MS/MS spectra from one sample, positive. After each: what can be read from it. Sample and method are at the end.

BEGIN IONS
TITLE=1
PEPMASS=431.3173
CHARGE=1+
81.0705 24 C6H9+
95.0861 34 C7H11+
97.1017 30 C7H13+
107.0862 17 C8H11+
109.1017 22 C8H13+
121.1017 24 C9H13+
130.1230 18
133.1012 19 C10H13+
145.1013 25 C11H13+
147.1171 20 C11H15+
157.1015 20 C12H13+
159.1168 25 C12H15+
209.1156 24
211.1485 59 C16H19+
253.1953 44 C19H25+
269.1903 22 C19H25O+
270.1976 19 C19H26O+•
271.2059 32 C19H27O+
349.2354 36
377.2841 22 C27H37O+
395.2948 100 C27H39O2+
413.3055 67 C27H41O3+
END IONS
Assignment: Tentative composition C27H43O4+. Another ion of the same compound would help confirm this. tR 432 s.

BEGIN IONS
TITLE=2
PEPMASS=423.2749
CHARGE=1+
81.0705 7 C6H9+
93.0705 13 C7H9+
95.0861 14 C7H11+
105.0703 6 C8H9+
107.0859 7 C8H11+
109.1016 5 C8H13+
121.1016 6 C9H13+
133.1013 6 C10H13+
135.1170 6 C10H15+
145.1012 9 C11H13+
147.1170 8 C11H15+
159.1170 7 C12H15+
199.1482 6 C15H19+
305.2263 6
323.2369 12
333.2214 5
341.2476 27 C23H33O2+
351.2320 16 C24H31O2+
369.2427 8 C24H33O3+
387.2533 6 C24H35O4+
405.2638 100 C24H37O5+
423.2750 9 C24H39O6+ precursor
END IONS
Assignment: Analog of 12-Ketolithocholic acid (CC(CCC(=O)O)C1CCC2C3CCC4CC(O)CCC4(C)C3CC(=O)C12C); mass difference +31.9898, +O2. Formula C24H38O6, [M+H]+. The link is tentative. tR 433 s.

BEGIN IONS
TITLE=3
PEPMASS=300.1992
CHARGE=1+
79.0549 27 C6H7+
81.0706 29 C6H9+
93.0704 41 C7H9+
95.0861 19 C7H11+
107.0860 29 C8H11+
109.1016 12 C8H13+
121.0652 10 C8H9O+
121.1015 27 C9H13+
123.1173 12 C9H15+
125.0601 9 C7H9O2+
135.0806 10 C9H11O+
139.0753 13 C8H11O2+
149.0963 6 C10H13O+
153.0913 10 C9H13O2+
161.1326 15 C12H17+
163.1483 100 C12H19+
177.1642 7 C13H21+
187.1485 18 C14H19+
205.1591 13 C14H21O+
223.1694 11 C14H23O2+
283.1727 52 C16H27O2S+
300.1996 6 C16H30NO2S+ precursor
END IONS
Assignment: Ion formula C16H30NO2S+; adduct and structure open. tR 433 s.

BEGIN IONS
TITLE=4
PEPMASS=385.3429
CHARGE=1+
81.0705 3
95.0860 4 C7H11+
121.1014 3
332.2946 4
350.3054 67 C22H40NO2+
367.3320 100 C22H43N2O2+
385.3418 12 C22H45N2O3+ precursor
END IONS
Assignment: C22H45N2O3+; most likely C22H44N2O3 as [M+H]+. No structure assigned. tR 434 s.

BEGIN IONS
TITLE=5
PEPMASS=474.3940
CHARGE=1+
81.0705 6 C6H9+
86.0971 6
95.0860 13 C7H11+
105.0706 5 C8H9+
107.0861 8 C8H11+
109.1016 11 C8H13+
119.0858 9 C9H11+
121.1013 8 C9H13+
123.1171 5 C9H15+
127.1122 5 C8H15O+
133.1016 8 C10H13+
135.1172 8 C10H15+
147.1171 7 C11H15+
149.0961 6 C10H13O+
149.1326 6 C11H17+
161.1326 9 C12H17+
163.1484 6 C12H19+
173.1328 5 C13H17+
205.1585 8 C14H21O+
421.3497 5 C30H45O+
456.3850 9 C30H50NO2+
474.3957 100 C30H52NO3+ precursor
END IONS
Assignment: Ion formula C30H52NO3+; adduct and structure open. tR 435 s.

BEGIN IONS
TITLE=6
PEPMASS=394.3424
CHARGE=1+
81.0704 3
100.0763 74 C5H10NO+
171.1495 3 C9H19N2O+
278.2482 13 C18H32NO+
348.2898 4 C22H38NO2+
377.3170 4 C23H41N2O2+
394.3428 100 C23H44N3O2+ precursor
END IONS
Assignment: C23H44N3O2+; most likely C23H43N3O2 as [M+H]+. No structure assigned. tR 436 s.
Chance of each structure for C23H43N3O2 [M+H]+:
  CCCCCC=CCC=CCCCC(=O)NCCCCNCCCNC(C)=O (in silico), p=15%
  none of these, p=85%

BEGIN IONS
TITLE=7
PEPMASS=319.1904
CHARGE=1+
93.0704 4 C7H9+
97.1017 4
109.1016 3
121.1014 3
125.0964 7 C8H13O+
137.0964 5 C9H13O+
149.0963 12 C10H13O+
165.0912 100 C10H13O2+
175.1118 4
177.0911 10 C11H13O2+
189.0913 9 C12H13O2+
191.1069 5 C12H15O2+
199.1122 3
203.1068 27 C13H15O2+
205.1227 5 C13H17O2+
255.1745 5 C18H23O+
273.1487 5 C17H21O3+
273.1849 5 C18H25O2+
283.1694 26 C19H23O2+
291.1594 3
301.1802 29 C19H25O3+
319.1898 12 C19H27O4+ precursor
END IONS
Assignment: Ion formula C19H27O4+; adduct and structure open. tR 436 s.

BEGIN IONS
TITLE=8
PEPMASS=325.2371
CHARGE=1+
79.0550 16 C6H7+
81.0706 41 C6H9+
93.0705 25 C7H9+
95.0861 36 C7H11+
105.0703 18 C8H9+
107.0860 22 C8H11+
109.1017 27 C8H13+
111.0809 15 C7H11O+
119.0859 17 C9H11+
121.1015 29 C9H13+
131.0858 18 C10H11+
133.1015 23 C10H13+
135.1171 17 C10H15+
139.1118 17 C9H15O+
145.1013 20 C11H13+
147.1172 23 C11H15+
149.0964 22 C10H13O+
159.1171 16 C12H15+
257.1902 20 C18H25O+
275.2008 100 C18H27O2+
293.2114 37 C18H29O3+
307.2280 21 C19H31O3+
END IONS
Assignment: Ion formula C19H33O4+; adduct and structure open. tR 438 s.

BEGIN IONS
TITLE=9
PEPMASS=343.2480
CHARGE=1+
81.0705 20 C6H9+
93.0704 12 C7H9+
95.0861 21 C7H11+
107.0860 10 C8H11+
109.1016 17 C8H13+
121.1014 19 C9H13+
133.1013 12 C10H13+
135.1171 8 C10H15+
139.1119 8 C9H15O+
147.1169 11 C11H15+
153.0911 13 C9H13O2+
167.1068 11 C10H15O2+
229.1954 8 C17H25+
240.2320 9
247.2059 11 C17H27O+
257.1899 14 C18H25O+
265.2162 11 C17H29O2+
275.2007 66 C18H27O2+
293.2112 100 C18H29O3+
308.2948 19
325.2375 17 C19H33O4+
325.3212 14
END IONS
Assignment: C19H35O5+; most likely C19H34O5 as [M+H]+. No structure assigned. tR 439 s.
Chance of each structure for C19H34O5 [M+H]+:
  13-Hydroxy-9-methoxy-10-oxo-11-octadecenoic acid, CCCCCC(O)C=CC(=O)C(CCCCCCCC(=O)O)OC, p=9%
  none of these, p=91%

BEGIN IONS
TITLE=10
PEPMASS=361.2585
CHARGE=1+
81.0705 22 C6H9+
93.0704 11 C7H9+
95.0860 22 C7H11+
107.0859 11 C8H11+
109.1016 19 C8H13+
121.1015 22 C9H13+
131.0857 12 C10H11+
133.1013 16 C10H13+
147.1169 13 C11H15+
149.0963 11 C10H13O+
153.0911 13 C9H13O2+
167.1068 13 C10H15O2+
173.1173 11 C9H17O3+
239.1796 11
247.2058 11 C17H27O+
257.1900 20 C18H25O+
265.2163 13 C17H29O2+
275.2006 96 C18H27O2+
289.2161 11 C19H29O2+
293.2111 100 C18H29O3+
307.2268 21 C19H31O3+
325.2377 16 C19H33O4+
END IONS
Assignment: C19H37O6+; most likely C19H36O6 as [M+H]+. No structure assigned. Class: Fatty Acyls. tR 439 s.

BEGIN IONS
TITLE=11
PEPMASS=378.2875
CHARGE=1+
81.0705 14 C6H9+
95.0861 16 C7H11+
107.0860 8 C8H11+
109.1016 11 C8H13+
121.1015 14 C9H13+
133.1014 10 C10H13+
145.1013 7 C11H13+
147.1169 8 C11H15+
149.0961 9 C10H13O+
153.0911 10 C9H13O2+
167.1066 9 C10H15O2+
217.1434 7 C11H21O4+
239.1794 10
247.2056 9 C17H27O+
257.1900 17
265.2163 9 C17H29O2+
275.2007 80 C18H27O2+
279.2319 7 C18H31O2+
289.2162 12 C19H29O2+
293.2112 100 C18H29O3+
307.2269 28 C19H31O3+
325.2374 39 C19H33O4+
END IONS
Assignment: C19H40NO6+; most likely C19H36O6 as [M+NH4]+. No structure assigned. tR 439 s.

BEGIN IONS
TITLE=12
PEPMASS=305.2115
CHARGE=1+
81.0706 10 C6H9+
93.0704 10 C7H9+
95.0861 20 C7H11+
105.0703 8 C8H9+
107.0861 23 C8H11+
109.1017 8 C8H13+
111.0809 9 C7H11O+
121.1015 12 C9H13+
125.0964 54 C8H13O+
133.1014 10 C10H13+
135.1171 44 C10H15+
147.1170 55 C11H15+
149.1327 38 C11H17+
153.0912 22 C9H13O2+
159.1170 45 C12H15+
161.1327 9 C12H17+
205.1226 19 C13H17O2+
217.1230 10 C14H17O2+
223.1333 100 C13H19O3+
229.1953 23 C17H25+
235.1331 63 C14H19O3+
305.2108 56 C19H29O3+ precursor
END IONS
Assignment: Ion formula C19H29O3+; adduct and structure open. tR 439 s.

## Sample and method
Organism: Mus musculus
Instrument: Q Exactive
Study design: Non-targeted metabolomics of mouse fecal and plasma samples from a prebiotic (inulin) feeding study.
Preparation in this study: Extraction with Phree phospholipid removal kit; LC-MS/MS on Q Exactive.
This injection: material: feces; treatment: inulin prebiotic; extract: Phree phospholipid removal kit
Data set: Plasma and Fecal Samples
Tags: metabolomics, plasma
MassIVE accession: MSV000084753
